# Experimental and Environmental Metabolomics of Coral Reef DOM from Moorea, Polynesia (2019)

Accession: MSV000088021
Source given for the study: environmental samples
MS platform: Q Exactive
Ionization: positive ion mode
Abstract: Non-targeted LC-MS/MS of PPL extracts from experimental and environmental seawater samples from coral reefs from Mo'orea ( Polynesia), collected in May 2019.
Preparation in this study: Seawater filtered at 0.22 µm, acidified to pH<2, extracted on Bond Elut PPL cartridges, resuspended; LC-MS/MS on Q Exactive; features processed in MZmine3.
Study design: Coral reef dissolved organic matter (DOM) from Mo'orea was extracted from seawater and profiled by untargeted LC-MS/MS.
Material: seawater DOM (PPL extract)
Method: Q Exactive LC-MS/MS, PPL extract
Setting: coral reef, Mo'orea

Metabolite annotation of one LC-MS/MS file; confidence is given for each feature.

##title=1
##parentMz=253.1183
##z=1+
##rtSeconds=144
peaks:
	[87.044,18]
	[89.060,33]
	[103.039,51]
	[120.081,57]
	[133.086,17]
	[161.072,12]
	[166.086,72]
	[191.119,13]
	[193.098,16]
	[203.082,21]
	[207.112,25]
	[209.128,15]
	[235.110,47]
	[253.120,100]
No annotation.

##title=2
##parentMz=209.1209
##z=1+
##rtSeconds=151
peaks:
	[81.070,9] (C6H9+)
	[85.065,13] (C5H9O+)
	[89.060,9] (C4H9O2+)
	[103.075,4]
	[107.086,3]
	[109.101,100] (C8H13+)
	[121.065,2]
	[127.112,19] (C8H15O+ (loss of CH6O2S))
	[133.086,2]
	[135.081,2]
	[163.075,2]
	[173.100,34] (C9H17OS+ (loss of 2 H2O))
	[191.109,52] (C9H19O2S+ (loss of H2O))
Likely formula C9H20O3S ([M+H]+, ion C9H21O3S+).

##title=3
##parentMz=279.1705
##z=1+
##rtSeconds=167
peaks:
	[84.081,22] (C5H10N+)
	[105.034,34] (C7H5O+)
	[114.128,5] (C7H16N+)
	[129.139,3]
	[130.123,3]
	[147.092,100] (C9H11N2+)
	[188.108,5] (C12H14NO+ (loss of C3H9NO2))
	[233.131,4]
	[234.113,3]
	[247.108,6]
	[261.123,12]
	[261.160,4] (C15H21N2O2+ (loss of H2O))
	[262.106,3]
	[279.171,82] (C15H23N2O3+ precursor)
Ion formula probably C15H23N2O3+.

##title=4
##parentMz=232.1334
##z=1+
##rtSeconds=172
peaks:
	[111.080,1] (C7H11O+)
	[112.076,2] (C6H10NO+)
	[126.055,1] (C6H8NO2+)
	[151.076,2] (C9H11O2+ (loss of C5H7N))
	[155.071,1]
	[169.086,1]
	[179.070,1]
	[186.128,10] (C13H16N+ (loss of CH2O2))
	[188.143,1] (C13H18N+ (loss of CO2))
	[197.081,2]
	[214.107,1]
	[214.123,2] (C14H16NO+ (loss of H2O))
	[215.093,2]
	[232.134,100] (C14H18NO2+ precursor)
Ion formula C14H18NO2+; adduct and structure open. Possibly formed in the source.

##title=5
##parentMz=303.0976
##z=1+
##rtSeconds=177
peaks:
	[84.081,2] (C5H10N+)
	[86.097,2]
	[144.102,8]
	[162.055,3] (C9H8NO2+)
	[197.071,3] (C12H9N2O+)
	[204.066,4] (C11H10NO3+ (loss of C4H5NO2))
	[211.087,4] (C13H11N2O+ (loss of C2H4O4))
	[239.082,45] (C14H11N2O2+ (loss of CH2O2 + H2O))
	[257.092,14] (C14H13N2O3+ (loss of CH2O2))
	[267.077,11] (C15H11N2O3+ (loss of 2 H2O))
	[285.087,22] (C15H13N2O4+ (loss of H2O))
	[285.120,2]
	[285.150,2]
	[303.099,100] (C15H15N2O5+ precursor)
Ion formula C15H15N2O5+; adduct and structure open.
